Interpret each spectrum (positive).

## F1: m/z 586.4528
Low (below 4%)	95.086 103.076 119.107 131.070 147.102 153.164 175.097 221.137 239.149 569.428
Mid (4-15%)	83.086 [C6H11+] 85.101 [C6H13+] 87.044 [C4H7O2+] 101.096 [C6H13O+] 111.117 [C8H15+] 341.218 [C15H33O8+] 586.461
High (15-50%)	97.101 [C7H13+] 113.133 [C8H17+] 171.175 [C11H23O+] 177.112 [C8H17O4+] 229.217 [C14H29O2+] 283.175 [C12H27O7+]
Top (above 50% of base peak)	89.060 [C4H9O2+] 117.091 [C6H13O2+] 133.086 [C6H13O3+]
Best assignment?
C29H64NO10+; most likely C29H60O10 as [M+NH4]+. No structure assigned. Class: Organooxygen compounds. RT 10.5 min.
Structure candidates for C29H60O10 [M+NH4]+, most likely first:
- CCCCCCCCOCC(C)OCC(C)OCC(C)OCCOCCOCCOCCOCCOCCO (in silico) (0.21)
- none of these (0.79)

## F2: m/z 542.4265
Low (below 4%)	153.164 175.097 191.128 371.229
Mid (4-15%)	83.086 [C6H11+] 85.101 [C6H13+] 87.044 [C4H7O2+] 101.096 [C6H13O+] 103.075 [C5H11O2+] 111.117 [C8H15+] 119.107 [C6H15O2+] 221.139 [C10H21O5+] 297.191 [C13H29O7+] 355.233 [C16H35O8+] 525.400 [C27H57O9+ loss of NH3] 542.428 [C27H60NO9+ precursor]
High (15-50%)	97.101 [C7H13+] 113.133 [C8H17+] 171.175 [C11H23O+] 177.112 [C8H17O4+] 229.217 [C14H29O2+] 239.149 [C10H23O6+]
Top (above 50% of base peak)	89.060 [C4H9O2+] 117.091 [C6H13O2+] 133.086 [C6H13O3+]
What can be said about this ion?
C27H60NO9+; most likely C27H56O9 as [M+NH4]+. No structure assigned. Class: Organooxygen compounds. RT 10.5 min.
Structure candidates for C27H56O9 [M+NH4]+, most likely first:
- CCCCCCCCOCC(C)OCC(C)OCC(C)OCCOCCOCCOCCOCCO (in silico) (0.14)
- none of these (0.86)

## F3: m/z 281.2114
Low (below 4%)	107.086 [C8H11+] 113.096 [C7H13O+] 121.101 [C9H13+] 133.101 [C10H13+] 153.091 161.133 [C12H17+] 165.091 165.128 181.122
Mid (4-15%)	81.070 [C6H9+] 95.086 [C7H11+] 109.101 [C8H13+] 119.086 [C9H11+] 135.117 [C10H15+] 147.117 [C11H15+] 153.128 [C10H17O+] 183.138 [C11H19O2+ loss of C6H10O] 203.180 [C15H23+ loss of C2H6O3] 207.138 [C13H19O2+ loss of C4H10O] 245.190 [C17H25O+ loss of 2 H2O]
High (15-50%)	123.117 [C9H15+] 263.201 [C17H27O2+ loss of H2O]
Top (above 50% of base peak)	195.138 [C12H19O2+ loss of C5H10O] 281.211 [C17H29O3+ precursor]
Identity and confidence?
C17H29O3+; most likely C17H28O3 as [M+H]+. No structure assigned. RT 10.5 min.

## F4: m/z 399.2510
Low (below 4%)	81.070 109.101 296.295
Mid (4-15%)	95.086 116.071 125.000 [C2H6O4P+] 381.320
High (15-50%)	83.086 [C6H11+] 98.984 [H4O4P+] 101.096 [C6H13O+] 143.011 [C2H8O5P+] 299.162 [C12H28O6P+]
Top (above 50% of base peak)	199.073 [C6H16O5P+]
Best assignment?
[M+H]+ of C18H39O7P. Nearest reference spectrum Tri(butoxyethyl)phosphate, CCCCOCCOP(=O)(OCCOCCCC)OCCOCCCC; the fit is partial, so an isomer is as likely. Belongs to Organic acids and derivatives / Organic phosphoric acids and derivatives. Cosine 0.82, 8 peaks. RT 10.5 min.

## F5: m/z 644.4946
Low (below 4%)	85.101 [C6H13+] 103.039 131.070 [C6H11O3+] 644.498 [C32H70NO11+ precursor]
Mid (4-15%)	87.044 [C4H7O2+] 221.138 [C10H21O5+]
High (15-50%)	177.112 [C8H17O4+] 459.281 [C20H43O11+]
Top (above 50% of base peak)	89.060 [C4H9O2+] 133.086 [C6H13O3+]
Identity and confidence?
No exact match. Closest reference: Polidocanol, CCCCCCCCCCCCOCCOCCOCCOCCOCCOCCOCCOCCOCCO ([M+NH4]+ 600.4681), shifted by +44.0262 (+C2H4O). So [M+NH4]+ of C32H66O11. The link is tentative. RT 10.6 min.

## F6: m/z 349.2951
Mid (4-15%)	85.065 [C5H9O+] 93.070 [C7H9+] 101.060 [C5H9O2+] 105.070 [C8H9+] 107.070 [C4H11O3+] 111.117 [C8H15+] 119.086 [C9H11+] 121.101 [C9H13+] 133.101 [C10H13+] 135.117 [C10H15+] 137.133 [C10H17+] 147.117 [C11H15+] 149.132 [C11H17+] 159.117 [C12H15+] 171.175 [C11H23O+] 313.216 331.227 331.263
High (15-50%)	81.070 [C6H9+] 83.086 [C6H11+] 95.086 [C7H11+] 97.102 [C7H13+] 107.086 [C8H11+] 109.101 [C8H13+] 113.133 [C8H17+] 117.091 [C6H13O2+] 123.117 [C9H15+] 133.086 151.097 [C6H15O4+] 157.159 [C10H21O+] 195.123 [C8H19O5+] 215.201 [C13H27O2+]
Top (above 50% of base peak)	85.101 [C6H13+] 87.081 [C5H11O+] 89.060 103.075 [C5H11O2+]
Best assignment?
C19H41O5+; most likely C19H40O5 as [M+H]+. No structure assigned. Class: Organooxygen compounds. RT 10.6 min.

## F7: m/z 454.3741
Low (below 4%)	131.071
Mid (4-15%)	81.070 [C6H9+] 87.044 [C4H7O2+] 95.086 [C7H11+] 99.080 [C6H11O+] 107.086 [C8H11+] 109.102 [C8H13+] 111.117 [C8H15+] 119.107 [C6H15O2+] 153.164 [C11H21+] 161.118 [C8H17O3+] 177.113 [C8H17O4+] 249.169 267.181 [C12H27O6+] 283.176 [C12H27O7+] 325.222 [C15H33O7+] 371.162 386.184 447.349
High (15-50%)	83.086 [C6H11+] 85.101 [C6H13+] 97.101 [C7H13+] 101.096 [C6H13O+] 103.075 [C5H11O2+] 113.133 [C8H17+] 151.097 [C6H15O4+] 171.175 [C11H23O+] 191.128 [C9H19O4+] 209.139 [C9H21O5+] 229.217 [C14H29O2+] 372.166 413.209 437.348 [C23H49O7+ loss of NH3]
Top (above 50% of base peak)	89.060 [C4H9O2+] 117.091 [C6H13O2+] 133.086 [C6H13O3+]
Best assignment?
C23H52NO7+; most likely C23H48O7 as [M+NH4]+. No structure assigned. Class: Organooxygen compounds. RT 10.6 min.
Structure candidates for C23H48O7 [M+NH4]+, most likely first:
- CCCCCCCCOCC(C)OCC(C)OCC(C)OCCOCCOCCO (in silico) (0.19)
- none of these (0.81)

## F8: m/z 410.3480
Low (below 4%)	99.080 101.060 145.086 177.113 263.186
Mid (4-15%)	87.044 [C4H7O2+] 103.075 [C5H11O2+] 119.107 [C6H15O2+] 133.086 153.164 [C11H21+] 165.112 [C7H17O4+] 175.133 [C9H19O3+] 205.144 [C10H21O4+] 223.154 [C10H23O5+] 239.149 [C10H23O6+] 281.196 [C13H29O6+] 287.260
High (15-50%)	83.086 [C6H11+] 85.101 [C6H13+] 97.101 [C7H13+] 101.096 [C6H13O+] 107.070 [C4H11O3+] 111.117 [C8H15+] 113.133 [C8H17+] 147.102 [C7H15O3+] 171.174 [C11H23O+] 229.217 393.322 [C21H45O6+ loss of NH3]
Top (above 50% of base peak)	89.060 117.091 [C6H13O2+]
Annotation?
C21H48NO6+; most likely C21H44O6 as [M+NH4]+. No structure assigned. Class: Organooxygen compounds. RT 10.6 min.
Structure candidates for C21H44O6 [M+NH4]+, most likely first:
- CCCCCCCCOCC(C)OCC(C)OCC(C)OCCOCCO (in silico) (0.10)
- none of these (0.90)

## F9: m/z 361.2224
Low (below 4%)	139.003
Mid (4-15%)	157.013 [C6H5O5+]
Top (above 50% of base peak)	129.018 [C5H5O4+] 185.081 [C9H13O4+]
What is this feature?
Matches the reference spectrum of Tributyl citrate. Formula C18H32O7, ion [M+H]+, structure CCCCOC(=O)CC(O)(CC(=O)OCCCC)C(=O)OCCCC. Class: Organic acids and derivatives / Carboxylic acids and derivatives. RT 10.6 min.

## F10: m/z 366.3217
Low (below 4%)	133.086 219.159 287.258
Mid (4-15%)	85.101 [C6H13+] 98.984 99.081 [C6H11O+] 101.060 [C5H9O2+] 101.096 [C6H13O+] 115.075 [C6H11O2+] 119.107 [C6H15O2+] 121.086 [C5H13O3+] 153.164 [C11H21+] 161.117 [C8H17O3+] 175.133 [C9H19O3+] 179.128 [C8H19O4+] 195.123 [C8H19O5+]
High (15-50%)	83.086 [C6H11+] 89.060 97.101 [C7H13+] 103.075 [C5H11O2+] 111.117 [C8H15+] 113.133 [C8H17+] 171.175 [C11H23O+] 229.217 237.170 [C11H25O5+]
Top (above 50% of base peak)	117.091 [C6H13O2+] 349.295 [C19H41O5+ loss of NH3]
What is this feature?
C19H44NO5+; most likely C19H40O5 as [M+NH4]+. No structure assigned. Class: Organooxygen compounds. RT 10.6 min.

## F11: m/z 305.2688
Low (below 4%)	135.102 153.164 165.112 229.216
Mid (4-15%)	92.058 99.081 [C6H11O+] 101.096 [C6H13O+] 111.117 [C8H15+] 133.086 171.175 [C11H23O+] 175.133 [C9H19O3+] 193.144 [C9H21O4+] 212.237 213.241
High (15-50%)	83.086 [C6H11+] 85.101 [C6H13+] 91.054 [C7H7+] 97.101 [C7H13+] 107.070 [C4H11O3+] 113.133 [C8H17+] 151.097 [C6H15O4+]
Top (above 50% of base peak)	89.060 117.091 [C6H13O2+]
Annotation?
C17H37O4+; most likely C17H36O4 as [M+H]+. No structure assigned. Class: Organooxygen compounds. RT 10.6 min.

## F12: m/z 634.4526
Low (below 4%)	175.097 [C8H15O4+] 191.107 [C12H15O2+] 221.138 [C10H21O5+ (*CCOCCOCCOCCOCCO)] 273.221 [C19H29O+] 491.285 [C24H43O10+ (*c1ccc(OCCOCCOCCOCCOCCOCCOCCOCCOCCO)cc1)]
Mid (4-15%)	131.070 [C6H11O3+] 135.081 [C9H11O+] 147.081 [C10H11O+] 149.096 [C10H13O+] 163.112 [C11H15O+] 165.091 [C10H13O2+] 209.117 [C12H17O3+] 335.258 [C21H35O3+ (*CCOCCOCCOc1ccc(CCCCCCCCC)cc1)] 617.427 [C33H61O10+ loss of NH3] 634.454 [C33H64NO10+ precursor]
High (15-50%)	85.101 [C6H13+ (*CCCCCC)] 87.044 [C4H7O2+] 121.065 [C8H9O+] 177.112 [C8H17O4+ (*CCOCCOCCOCCO)] 247.206 [C17H27O+ (*CCOc1ccc(CCCCCCCCC)cc1)] 291.232 [C19H31O2+ (*CCOCCOc1ccc(CCCCCCCCC)cc1)]
Top (above 50% of base peak)	89.060 [C4H9O2+ (*CCOCCO)] 133.086 [C6H13O3+ (*CCOCCOCCO)]
What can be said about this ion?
Level 2: Nonoxynol-9 | C33H60O10 | [M+NH4]+ | CCCCCCCCCc1ccc(OCCOCCOCCOCCOCCOCCOCCOCCOCCO)cc1 Stereochemistry is not determined. (Benzenoids > Phenol ethers). RT 10.7 min.

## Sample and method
Source given for the study: environmental samples
Acquired on: Q Exactive
Study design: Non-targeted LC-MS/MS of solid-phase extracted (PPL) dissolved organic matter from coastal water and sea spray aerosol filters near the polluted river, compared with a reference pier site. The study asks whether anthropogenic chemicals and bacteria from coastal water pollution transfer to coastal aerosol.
Run details: material: aerosol filter extract
Title: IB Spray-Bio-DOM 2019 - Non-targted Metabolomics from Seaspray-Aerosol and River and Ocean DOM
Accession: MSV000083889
